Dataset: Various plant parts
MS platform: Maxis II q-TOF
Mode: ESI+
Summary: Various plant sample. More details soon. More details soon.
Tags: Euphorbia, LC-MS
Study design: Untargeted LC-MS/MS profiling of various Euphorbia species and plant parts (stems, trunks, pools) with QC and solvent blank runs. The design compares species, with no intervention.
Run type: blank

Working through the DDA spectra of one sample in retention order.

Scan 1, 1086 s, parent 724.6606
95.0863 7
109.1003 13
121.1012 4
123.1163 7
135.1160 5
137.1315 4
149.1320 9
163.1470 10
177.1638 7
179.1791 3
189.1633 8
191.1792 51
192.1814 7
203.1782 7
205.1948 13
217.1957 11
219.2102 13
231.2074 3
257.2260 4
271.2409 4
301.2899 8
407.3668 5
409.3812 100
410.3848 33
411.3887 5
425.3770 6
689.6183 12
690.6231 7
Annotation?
The ion is C48H86NO3+. This ion alone may not settle the call. (p = 0.92).
Assigned peaks: 95.0863 = C7H11+ | 109.1003 = C8H13+ | 123.1163 = C9H15+ | 135.1160 = C10H15+ | 137.1315 = C10H17+ | 149.1320 = C11H17+ | 163.1470 = C12H19+ | 177.1638 = C13H21+ | 189.1633 = C14H21+ | 191.1792 = C14H23+ | 203.1782 = C15H23+ | 205.1948 = C15H25+ | 217.1957 = C16H25+ | 219.2102 = C16H27+ | 257.2260 = C19H29+ | 301.2899 = C22H37+ | 407.3668 = C30H47+ | 409.3812 = C30H49+ | 425.3770 = C30H49O+ | 689.6183 = C48H81O2+ | 690.6231 = C47H80NO2+

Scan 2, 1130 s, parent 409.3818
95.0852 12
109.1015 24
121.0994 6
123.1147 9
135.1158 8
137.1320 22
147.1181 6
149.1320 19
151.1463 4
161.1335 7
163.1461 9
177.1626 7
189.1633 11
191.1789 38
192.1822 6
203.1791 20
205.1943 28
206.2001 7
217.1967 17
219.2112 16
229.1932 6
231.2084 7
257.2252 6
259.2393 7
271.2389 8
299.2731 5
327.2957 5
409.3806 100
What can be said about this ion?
The ion is C30H49+. (p = 1.00).
Assigned peaks: 95.0852 = C7H11+ | 109.1015 = C8H13+ | 121.0994 = C9H13+ | 123.1147 = C9H15+ | 135.1158 = C10H15+ | 137.1320 = C10H17+ | 147.1181 = C11H15+ | 149.1320 = C11H17+ | 151.1463 = C11H19+ | 161.1335 = C12H17+ | 163.1461 = C12H19+ | 177.1626 = C13H21+ | 189.1633 = C14H21+ | 191.1789 = C14H23+ | 203.1791 = C15H23+ | 205.1943 = C15H25+ | 217.1967 = C16H25+ | 219.2112 = C16H27+ | 229.1932 = C17H25+ | 231.2084 = C17H27+ | 257.2252 = C19H29+ | 259.2393 = C19H31+ | 271.2389 = C20H31+ | 299.2731 = C22H35+ | 409.3806 = C30H49+ precursor

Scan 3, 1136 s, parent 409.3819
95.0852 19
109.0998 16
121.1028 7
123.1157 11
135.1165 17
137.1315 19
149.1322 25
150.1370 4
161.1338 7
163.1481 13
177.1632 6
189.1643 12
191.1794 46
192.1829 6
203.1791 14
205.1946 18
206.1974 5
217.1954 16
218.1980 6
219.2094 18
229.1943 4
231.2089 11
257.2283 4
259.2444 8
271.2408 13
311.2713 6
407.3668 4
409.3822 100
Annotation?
The ion is C30H49+. (p = 1.00).
Assigned peaks: 95.0852 = C7H11+ | 109.0998 = C8H13+ | 121.1028 = C9H13+ | 123.1157 = C9H15+ | 135.1165 = C10H15+ | 137.1315 = C10H17+ | 149.1322 = C11H17+ | 161.1338 = C12H17+ | 163.1481 = C12H19+ | 177.1632 = C13H21+ | 189.1643 = C14H21+ | 191.1794 = C14H23+ | 203.1791 = C15H23+ | 205.1946 = C15H25+ | 217.1954 = C16H25+ | 219.2094 = C16H27+ | 229.1943 = C17H25+ | 231.2089 = C17H27+ | 257.2283 = C19H29+ | 259.2444 = C19H31+ | 271.2408 = C20H31+ | 311.2713 = C23H35+ | 409.3822 = C30H49+ precursor

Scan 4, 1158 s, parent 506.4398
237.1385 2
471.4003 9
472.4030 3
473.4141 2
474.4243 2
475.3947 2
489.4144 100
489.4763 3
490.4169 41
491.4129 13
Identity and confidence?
The ion is best explained as C28H60NO6+.
Assigned peaks: 471.4003 = C28H55O5+ | 489.4144 = C28H57O6+

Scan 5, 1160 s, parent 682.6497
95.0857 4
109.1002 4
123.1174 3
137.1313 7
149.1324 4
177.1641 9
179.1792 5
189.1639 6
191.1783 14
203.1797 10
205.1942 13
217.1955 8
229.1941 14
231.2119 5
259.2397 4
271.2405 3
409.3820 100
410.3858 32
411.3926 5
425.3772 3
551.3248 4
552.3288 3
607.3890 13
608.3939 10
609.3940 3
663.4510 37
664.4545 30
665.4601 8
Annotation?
Likely formula C46H80O2 ([M+NH4]+, ion C46H84NO2+). (p = 0.90).
Assigned peaks: 95.0857 = C7H11+ | 109.1002 = C8H13+ | 137.1313 = C10H17+ | 149.1324 = C11H17+ | 177.1641 = C13H21+ | 179.1792 = C13H23+ | 189.1639 = C14H21+ | 191.1783 = C14H23+ | 203.1797 = C15H23+ | 205.1942 = C15H25+ | 217.1955 = C16H25+ | 229.1941 = C17H25+ | 231.2119 = C17H27+ | 259.2397 = C19H31+ | 409.3820 = C30H49+

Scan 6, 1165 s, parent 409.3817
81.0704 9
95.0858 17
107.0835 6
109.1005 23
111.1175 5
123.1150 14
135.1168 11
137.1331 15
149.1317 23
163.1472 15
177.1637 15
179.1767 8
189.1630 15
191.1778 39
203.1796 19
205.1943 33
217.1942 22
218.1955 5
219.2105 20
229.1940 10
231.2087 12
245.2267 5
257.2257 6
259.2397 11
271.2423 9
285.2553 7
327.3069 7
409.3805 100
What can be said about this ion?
The ion is C30H49+. (p = 1.00).
Assigned peaks: 81.0704 = C6H9+ | 95.0858 = C7H11+ | 107.0835 = C8H11+ | 109.1005 = C8H13+ | 111.1175 = C8H15+ | 123.1150 = C9H15+ | 135.1168 = C10H15+ | 137.1331 = C10H17+ | 149.1317 = C11H17+ | 163.1472 = C12H19+ | 177.1637 = C13H21+ | 189.1630 = C14H21+ | 191.1778 = C14H23+ | 203.1796 = C15H23+ | 205.1943 = C15H25+ | 217.1942 = C16H25+ | 219.2105 = C16H27+ | 229.1940 = C17H25+ | 231.2087 = C17H27+ | 245.2267 = C18H29+ | 257.2257 = C19H29+ | 259.2397 = C19H31+ | 271.2423 = C20H31+ | 285.2553 = C21H33+ | 327.3069 = C24H39+ | 409.3805 = C30H49+ precursor

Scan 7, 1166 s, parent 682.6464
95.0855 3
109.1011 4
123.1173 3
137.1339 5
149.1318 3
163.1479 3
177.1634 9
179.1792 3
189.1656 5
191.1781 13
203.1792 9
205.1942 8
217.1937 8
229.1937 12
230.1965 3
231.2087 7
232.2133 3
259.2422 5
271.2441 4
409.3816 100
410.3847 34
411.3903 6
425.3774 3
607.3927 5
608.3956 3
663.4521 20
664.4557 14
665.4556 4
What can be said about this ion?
Likely formula C46H80O2 ([M+NH4]+, ion C46H84NO2+). (p = 0.92).
Assigned peaks: 109.1011 = C8H13+ | 137.1339 = C10H17+ | 177.1634 = C13H21+ | 189.1656 = C14H21+ | 191.1781 = C14H23+ | 203.1792 = C15H23+ | 205.1942 = C15H25+ | 217.1937 = C16H25+ | 229.1937 = C17H25+ | 231.2087 = C17H27+ | 259.2422 = C19H31+ | 409.3816 = C30H49+

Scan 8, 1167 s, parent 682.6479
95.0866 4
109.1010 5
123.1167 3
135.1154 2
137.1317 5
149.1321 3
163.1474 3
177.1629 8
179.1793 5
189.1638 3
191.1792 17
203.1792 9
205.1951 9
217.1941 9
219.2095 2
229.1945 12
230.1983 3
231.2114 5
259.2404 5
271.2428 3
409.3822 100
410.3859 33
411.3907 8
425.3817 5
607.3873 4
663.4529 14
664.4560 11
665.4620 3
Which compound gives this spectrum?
Likely formula C46H80O2 ([M+NH4]+, ion C46H84NO2+). (p = 0.92).
Assigned peaks: 109.1010 = C8H13+ | 137.1317 = C10H17+ | 177.1629 = C13H21+ | 179.1793 = C13H23+ | 191.1792 = C14H23+ | 203.1792 = C15H23+ | 205.1951 = C15H25+ | 217.1941 = C16H25+ | 229.1945 = C17H25+ | 231.2114 = C17H27+ | 259.2404 = C19H31+ | 409.3822 = C30H49+ | 425.3817 = C30H49O+

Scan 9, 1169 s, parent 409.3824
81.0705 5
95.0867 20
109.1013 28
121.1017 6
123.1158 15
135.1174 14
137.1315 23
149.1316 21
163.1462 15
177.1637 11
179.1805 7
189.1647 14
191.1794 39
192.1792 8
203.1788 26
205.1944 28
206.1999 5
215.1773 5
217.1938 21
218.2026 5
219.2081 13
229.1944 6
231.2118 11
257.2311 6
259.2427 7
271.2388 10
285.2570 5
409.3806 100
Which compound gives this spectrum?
The ion is C30H49+. (p = 1.00).
Assigned peaks: 81.0705 = C6H9+ | 95.0867 = C7H11+ | 109.1013 = C8H13+ | 121.1017 = C9H13+ | 123.1158 = C9H15+ | 135.1174 = C10H15+ | 137.1315 = C10H17+ | 149.1316 = C11H17+ | 163.1462 = C12H19+ | 177.1637 = C13H21+ | 179.1805 = C13H23+ | 189.1647 = C14H21+ | 191.1794 = C14H23+ | 203.1788 = C15H23+ | 205.1944 = C15H25+ | 215.1773 = C16H23+ | 217.1938 = C16H25+ | 219.2081 = C16H27+ | 229.1944 = C17H25+ | 231.2118 = C17H27+ | 259.2427 = C19H31+ | 271.2388 = C20H31+ | 285.2570 = C21H33+ | 409.3806 = C30H49+ precursor

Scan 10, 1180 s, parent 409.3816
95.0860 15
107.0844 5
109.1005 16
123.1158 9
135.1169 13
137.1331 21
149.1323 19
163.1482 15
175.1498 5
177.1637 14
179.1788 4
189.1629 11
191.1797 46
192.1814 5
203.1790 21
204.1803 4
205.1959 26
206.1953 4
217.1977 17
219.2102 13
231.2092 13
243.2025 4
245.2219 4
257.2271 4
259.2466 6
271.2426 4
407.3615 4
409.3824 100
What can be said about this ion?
The ion is C30H49+. (p = 1.00).
Assigned peaks: 95.0860 = C7H11+ | 107.0844 = C8H11+ | 109.1005 = C8H13+ | 123.1158 = C9H15+ | 135.1169 = C10H15+ | 137.1331 = C10H17+ | 149.1323 = C11H17+ | 163.1482 = C12H19+ | 175.1498 = C13H19+ | 177.1637 = C13H21+ | 179.1788 = C13H23+ | 189.1629 = C14H21+ | 191.1797 = C14H23+ | 203.1790 = C15H23+ | 205.1959 = C15H25+ | 219.2102 = C16H27+ | 231.2092 = C17H27+ | 257.2271 = C19H29+ | 271.2426 = C20H31+ | 409.3824 = C30H49+ precursor

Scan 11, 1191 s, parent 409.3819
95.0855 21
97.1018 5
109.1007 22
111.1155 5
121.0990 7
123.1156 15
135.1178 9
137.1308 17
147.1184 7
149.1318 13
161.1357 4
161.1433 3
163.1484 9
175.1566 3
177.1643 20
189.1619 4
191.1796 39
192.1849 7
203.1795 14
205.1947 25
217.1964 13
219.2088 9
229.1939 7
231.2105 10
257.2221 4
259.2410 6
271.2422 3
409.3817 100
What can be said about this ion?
The ion is C30H49+. (p = 1.00).
Assigned peaks: 95.0855 = C7H11+ | 97.1018 = C7H13+ | 109.1007 = C8H13+ | 111.1155 = C8H15+ | 123.1156 = C9H15+ | 135.1178 = C10H15+ | 137.1308 = C10H17+ | 147.1184 = C11H15+ | 149.1318 = C11H17+ | 163.1484 = C12H19+ | 177.1643 = C13H21+ | 189.1619 = C14H21+ | 191.1796 = C14H23+ | 203.1795 = C15H23+ | 205.1947 = C15H25+ | 217.1964 = C16H25+ | 219.2088 = C16H27+ | 229.1939 = C17H25+ | 231.2105 = C17H27+ | 259.2410 = C19H31+ | 271.2422 = C20H31+ | 409.3817 = C30H49+ precursor
